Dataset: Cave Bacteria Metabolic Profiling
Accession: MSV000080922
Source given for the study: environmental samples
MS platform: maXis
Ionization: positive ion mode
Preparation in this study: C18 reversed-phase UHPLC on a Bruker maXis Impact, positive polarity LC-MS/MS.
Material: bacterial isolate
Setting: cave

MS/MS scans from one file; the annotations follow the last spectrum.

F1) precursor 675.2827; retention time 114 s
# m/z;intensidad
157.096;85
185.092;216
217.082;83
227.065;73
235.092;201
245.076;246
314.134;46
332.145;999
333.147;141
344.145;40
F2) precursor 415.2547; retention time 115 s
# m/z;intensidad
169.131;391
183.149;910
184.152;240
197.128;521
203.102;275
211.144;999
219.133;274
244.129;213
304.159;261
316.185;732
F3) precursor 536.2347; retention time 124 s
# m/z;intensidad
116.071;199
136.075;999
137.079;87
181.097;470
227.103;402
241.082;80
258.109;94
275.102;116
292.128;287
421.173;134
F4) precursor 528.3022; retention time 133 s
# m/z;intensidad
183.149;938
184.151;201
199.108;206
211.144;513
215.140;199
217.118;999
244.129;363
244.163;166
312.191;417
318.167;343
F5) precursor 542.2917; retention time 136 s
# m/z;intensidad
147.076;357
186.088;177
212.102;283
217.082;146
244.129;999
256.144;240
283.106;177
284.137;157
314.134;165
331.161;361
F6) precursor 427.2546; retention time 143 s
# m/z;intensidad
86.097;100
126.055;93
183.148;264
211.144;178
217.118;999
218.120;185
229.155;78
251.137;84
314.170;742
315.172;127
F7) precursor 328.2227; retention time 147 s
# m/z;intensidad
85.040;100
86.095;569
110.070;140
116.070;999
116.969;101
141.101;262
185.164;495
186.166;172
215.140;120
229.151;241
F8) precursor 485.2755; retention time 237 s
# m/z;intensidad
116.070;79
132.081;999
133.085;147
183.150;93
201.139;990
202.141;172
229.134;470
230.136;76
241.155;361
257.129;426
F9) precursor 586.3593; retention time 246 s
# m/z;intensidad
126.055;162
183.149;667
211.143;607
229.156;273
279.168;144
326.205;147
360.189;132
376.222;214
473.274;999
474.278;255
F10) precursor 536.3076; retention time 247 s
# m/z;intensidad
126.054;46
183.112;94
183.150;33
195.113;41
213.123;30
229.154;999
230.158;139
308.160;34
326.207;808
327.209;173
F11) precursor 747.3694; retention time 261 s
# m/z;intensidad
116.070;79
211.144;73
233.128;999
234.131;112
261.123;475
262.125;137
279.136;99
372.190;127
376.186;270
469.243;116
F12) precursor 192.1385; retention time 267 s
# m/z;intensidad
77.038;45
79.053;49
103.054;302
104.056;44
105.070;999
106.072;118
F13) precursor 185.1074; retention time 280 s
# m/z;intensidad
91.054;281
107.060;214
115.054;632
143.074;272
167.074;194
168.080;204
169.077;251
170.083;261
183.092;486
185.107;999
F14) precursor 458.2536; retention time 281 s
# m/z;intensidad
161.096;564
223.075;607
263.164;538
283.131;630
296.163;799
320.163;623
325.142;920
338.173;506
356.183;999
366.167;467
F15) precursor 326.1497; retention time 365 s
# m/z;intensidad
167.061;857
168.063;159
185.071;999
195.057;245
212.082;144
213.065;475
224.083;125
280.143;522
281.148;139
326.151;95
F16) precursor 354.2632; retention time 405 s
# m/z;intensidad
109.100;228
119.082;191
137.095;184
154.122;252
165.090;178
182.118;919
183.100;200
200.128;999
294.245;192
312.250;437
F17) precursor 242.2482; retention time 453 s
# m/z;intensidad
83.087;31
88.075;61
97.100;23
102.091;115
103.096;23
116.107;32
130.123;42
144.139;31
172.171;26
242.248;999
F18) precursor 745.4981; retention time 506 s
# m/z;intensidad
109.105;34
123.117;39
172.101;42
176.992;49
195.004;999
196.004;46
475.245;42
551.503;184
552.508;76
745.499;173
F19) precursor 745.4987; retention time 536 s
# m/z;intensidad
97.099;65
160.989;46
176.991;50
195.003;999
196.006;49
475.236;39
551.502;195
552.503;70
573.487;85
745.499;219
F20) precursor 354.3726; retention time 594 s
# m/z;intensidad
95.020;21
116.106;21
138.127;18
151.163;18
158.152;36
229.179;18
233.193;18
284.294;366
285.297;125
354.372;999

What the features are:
F1 (675.2827): Composition C27H43N6O14+; not identified further. Likely class: Polypeptides. Estimated probability 0.99.
Peaks: m/z 157.096 C7H13N2O2+; m/z 185.092 C8H13N2O3+
F2 (415.2547): Ion C19H35N4O6+, likely [M+H]+ of C19H34N4O6; structure open. Likely class: Polypeptides.
Possible structures for C19H34N4O6 [M+H]+ (probability): 0.07 CC(C)CC(NC(=O)C1CCCN1C(=O)C(N)C(C)C)C(=O)NC(CO)C(=O)O (in silico); 0.05 CCC(C)C(NC(=O)C1CCCN1C(=O)C(N)C(C)C)C(=O)NC(CO)C(=O)O (in silico); 0.88 something else
Peaks: m/z 183.149 C10H19N2O+; m/z 197.128 C10H17N2O2+; m/z 203.102 C8H15N2O4+; m/z 211.144 C11H19N2O2+; m/z 219.133 C9H19N2O4+ (loss of C10H16N2O2); m/z 244.129 C10H18N3O4+ (loss of C9H17NO2); m/z 316.185 C14H26N3O5+ (loss of C5H9NO)
F3 (536.2347): Ion C24H34N5O9+, likely [M+H]+ of C24H33N5O9; structure open. Estimated probability 0.99.
Possible structures for C24H33N5O9 [M+H]+ (probability): 0.23 NC(=O)CCC(NC(=O)C(N)Cc1ccc(O)cc1)C(=O)NC(CCC(=O)O)C(=O)N1CCCC1C(=O)O (in silico); 0.77 something else
Peaks: m/z 116.071 C5H10NO2+; m/z 136.075 C8H10NO+; m/z 181.097 C9H13N2O2+; m/z 227.103 C10H15N2O4+; m/z 241.082 C10H13N2O5+; m/z 258.109 C10H16N3O5+; m/z 275.102 C14H15N2O4+; m/z 421.173 C19H25N4O7+ (loss of C5H9NO2)
F4 (528.3022): Ion C24H42N5O8+, likely [M+H]+ of C24H41N5O8; structure open. Likely class: Polypeptides. Estimated probability 0.94.
Possible structures for C24H41N5O8 [M+H]+ (probability): 0.13 CC(C)CC(NC(=O)C1CCCN1)C(=O)NC(C(=O)N1CCCC1C(=O)NC(C(=O)O)C(C)O)C(C)O (in silico); 0.05 CCC(C)C(NC(=O)C1CCCN1)C(=O)NC(C(=O)N1CCCC1C(=O)NC(C(=O)O)C(C)O)C(C)O (in silico); 0.82 something else
Peaks: m/z 183.149 C10H19N2O+; m/z 199.108 C9H15N2O3+; m/z 211.144 C11H19N2O2+; m/z 215.140 C10H19N2O3+; m/z 217.118 C9H17N2O4+; m/z 244.129 C10H18N3O4+; m/z 244.163 C11H22N3O3+
F5 (542.2917): Ion C23H40N7O8+, likely [M+H]+ of C23H39N7O8; structure open. Likely class: Polypeptides. Estimated probability 0.93.
Peaks: m/z 147.076 C5H11N2O3+; m/z 186.088 C7H12N3O3+; m/z 212.102 C9H14N3O3+; m/z 256.144 C15H18N3O+
F6 (427.2546): Ion C20H35N4O6+, likely [M+H]+ of C20H34N4O6; structure open. Likely class: Polypeptides.
Possible structures for C20H34N4O6 [M+H]+ (probability): 0.08 CCC(C)C(N)C(=O)N1CCCC1C(=O)N1CCCC1C(=O)NC(C(=O)O)C(C)O (in silico); 0.05 CC(C)CC(N)C(=O)N1CCCC1C(=O)N1CCCC1C(=O)NC(C(=O)O)C(C)O (in silico); 0.87 something else
Peaks: m/z 86.097 C5H12N+; m/z 126.055 C6H8NO2+; m/z 183.148 C10H19N2O+; m/z 211.144 C11H19N2O2+; m/z 217.118 C9H17N2O4+; m/z 229.155 C11H21N2O3+ (loss of C9H14N2O3); m/z 314.170 C14H24N3O5+ (loss of C6H11NO)
F7 (328.2227): Composition C16H30N3O4+; not identified further. Likely class: Carboxylic acids and derivatives. Estimated probability 0.93.
Possible structures for C16H29N3O4 [M+H]+ (probability): 0.18 Ile-Val-Pro, CCC(C)C(N)C(=O)NC(C(=O)N1CCCC1C(=O)O)C(C)C; 0.16 Leu-Val-Pro, CC(C)CC(N)C(=O)NC(C(=O)N1CCCC1C(=O)O)C(C)C; 0.10 Val-Ile-Pro, CCC(C)C(NC(=O)C(N)C(C)C)C(=O)N1CCCC1C(=O)O; 0.10 Val-Leu-Pro, CC(C)CC(NC(=O)C(N)C(C)C)C(=O)N1CCCC1C(=O)O; 0.46 something else
Peaks: m/z 85.040 C3H5N2O+; m/z 86.095 C5H12N+; m/z 110.070 C5H8N3+; m/z 116.070 C5H10NO2+; m/z 141.101 C7H13N2O+ (loss of C9H17NO3); m/z 185.164 C10H21N2O+ (loss of C6H9NO3); m/z 215.140 C10H19N2O3+ (loss of C6H11NO)
F8 (485.2755): Ion C26H37N4O5+, likely [M+H]+ of C26H36N4O5; structure open. Likely class: Carboxylic acids and derivatives.
Peaks: m/z 116.070 C5H10NO2+; m/z 132.081 C9H10N+; m/z 183.150 C10H19N2O+; m/z 201.139 C13H17N2+; m/z 229.134 C14H17N2O+; m/z 241.155 C12H21N2O3+; m/z 257.129 C15H17N2O2+
F9 (586.3593): Ion C31H48N5O6+, likely [M+H]+ of C31H47N5O6; structure open. Likely class: Polypeptides.
Peaks: m/z 126.055 C6H8NO2+; m/z 183.149 C10H19N2O+; m/z 211.143 C11H19N2O2+; m/z 229.156 C11H21N2O3+; m/z 473.274 C25H37N4O5+ (loss of C6H11NO)
F10 (536.3076): Ion C26H42N5O7+, likely [M+H]+ of C26H41N5O7; structure open. Likely class: Polypeptides.
Possible structures for C26H41N5O7 [M+H]+ (probability): 0.10 CCC(C)C(NC(=O)C1CCCN1C(=O)C1CCCN1C(=O)C(NC(=O)C1CCC(=O)N1)C(C)C)C(=O)O (in silico); 0.06 CC(C)CC(NC(=O)C1CCCN1C(=O)C1CCCN1C(=O)C(NC(=O)C1CCC(=O)N1)C(C)C)C(=O)O (in silico); 0.84 something else
Peaks: m/z 126.054 C6H8NO2+; m/z 183.112 C9H15N2O2+; m/z 195.113 C10H15N2O2+; m/z 229.154 C11H21N2O3+
F11 (747.3694): Ion C39H51N6O9+, likely [M+H]+ of C39H50N6O9; structure open. Likely class: Polypeptides.
Peaks: m/z 116.070 C5H10NO2+; m/z 211.144 C11H19N2O2+; m/z 233.128 C13H17N2O2+; m/z 261.123 C14H17N2O3+
F12 (192.1385): Composition C12H18NO+; not identified further.
Peaks: m/z 77.038 C6H5+ (loss of C6H13NO); m/z 79.053 C6H7+ (loss of C6H11NO); m/z 103.054 C8H7+ (loss of C4H11NO); m/z 105.070 C8H9+ (loss of C4H9NO)
F13 (185.1074): Ion C12H13N2+, likely [M+H]+ of C12H12N2; structure open.
Possible structures for C12H12N2 [M+H]+ (probability): 0.20 2-benzyl-5-methylpyrazine, Cc1cnc(Cc2ccccc2)cn1; 0.16 2-benzyl-3-methylpyrazine, Cc1nccnc1Cc1ccccc1; 0.03 2-benzyl-6-methylpyrazine, Cc1cncc(Cc2ccccc2)n1; 0.61 something else
Peaks: m/z 91.054 C7H7+ (loss of C5H6N2); m/z 107.060 C6H7N2+ (loss of C6H6); m/z 115.054 C9H7+ (loss of C3H6N2); m/z 168.080 C12H10N+ (loss of NH3); m/z 169.077 C11H9N2+ (loss of CH4); m/z 185.107 precursor
F14 (458.2536): Ion C26H36NO6+, likely [M+H]+ of C26H35NO6; structure open. Estimated probability 0.91.
Peaks: m/z 161.096 C11H13O+; m/z 223.075 C15H11O2+; m/z 263.164 C16H23O3+ (loss of C10H13NO3); m/z 283.131 C18H19O3+ (loss of C8H17NO3); m/z 296.163 C19H22NO2+ (loss of C7H14O4); m/z 325.142 C20H21O4+ (loss of C6H15NO2); m/z 338.173 C21H24NO3+ (loss of C5H12O3); m/z 356.183 C21H26NO4+ (loss of C5H10O2)
F15 (326.1497): Ion C18H20N3O3+, likely [M+H]+ of C18H19N3O3; structure open. Estimated probability 0.95.
Possible structures for C18H19N3O3 [M+H]+ (probability): 0.51 CC(C)CC(NC(=O)c1cc2c(cn1)[nH]c1ccccc12)C(=O)O; 0.07 CCC(C)C(NC(=O)c1cc2c(cn1)[nH]c1ccccc12)C(=O)O; 0.42 something else
Peaks: m/z 167.061 C11H7N2+ (loss of C7H13NO3); m/z 185.071 C11H9N2O+ (loss of C7H11NO2); m/z 195.057 C12H7N2O+ (loss of C6H13NO2); m/z 212.082 C12H10N3O+ (loss of C6H10O2); m/z 213.065 C12H9N2O2+ (loss of C6H11NO); m/z 224.083 C13H10N3O+ (loss of C5H10O2); m/z 280.143 C17H18N3O+ (loss of CH2O2); m/z 326.151 precursor
F16 (354.2632): Composition C20H36NO4+; not identified further.
Peaks: m/z 109.100 C8H13+; m/z 137.095 C9H13O+; m/z 154.122 C9H16NO+; m/z 165.090 C10H13O2+ (loss of C10H23NO2); m/z 182.118 C10H16NO2+ (loss of C10H20O2); m/z 183.100 C10H15O3+ (loss of C10H21NO); m/z 200.128 C10H18NO3+ (loss of C10H18O); m/z 294.245 C18H32NO2+ (loss of C2H4O2); m/z 312.250 C18H34NO3+ (loss of C2H2O)
F17 (242.2482): Composition C15H32NO+; not identified further. Estimated probability 0.96.
Peaks: m/z 83.087 C6H11+ (loss of C9H21NO); m/z 88.075 C4H10NO+ (loss of C11H22); m/z 97.100 C7H13+ (loss of C8H19NO); m/z 102.091 C5H12NO+ (loss of C10H20); m/z 116.107 C6H14NO+ (loss of C9H18); m/z 130.123 C7H16NO+ (loss of C8H16); m/z 144.139 C8H18NO+ (loss of C7H14); m/z 172.171 C10H22NO+ (loss of C5H10); m/z 242.248 precursor
F18 (745.4981): Ion C38H75NaO10P+, likely [M+Na]+ of C38H75O10P; structure open. Likely class: Glycerophospholipids.
Peaks: m/z 176.992 C3H7NaO5P+; m/z 475.245 C21H41NaO8P+; m/z 745.499 precursor
F19 (745.4987): Ion C38H75NaO10P+, likely [M+Na]+ of C38H75O10P; structure open. Likely class: Glycerophospholipids.
Peaks: m/z 97.099 C7H13+; m/z 745.499 precursor
F20 (354.3726): Ion C23H48NO+, likely [M+H]+ of C23H47NO; structure open. Likely class: Fatty Acyls.
Possible structures for C23H47NO [M+H]+ (probability): 0.13 amylamine-C18:0, CCCCCCCCCCCCCCCCCC(=O)NCCCCC; 0.11 N-(3-methylbutyl)octadecanamide, CCCCCCCCCCCCCCCCCC(=O)NCCC(C)C; 0.76 something else
Peaks: m/z 116.106 C6H14NO+; m/z 138.127 C9H16N+; m/z 284.294 C18H38NO+ (loss of C5H10); m/z 354.372 precursor
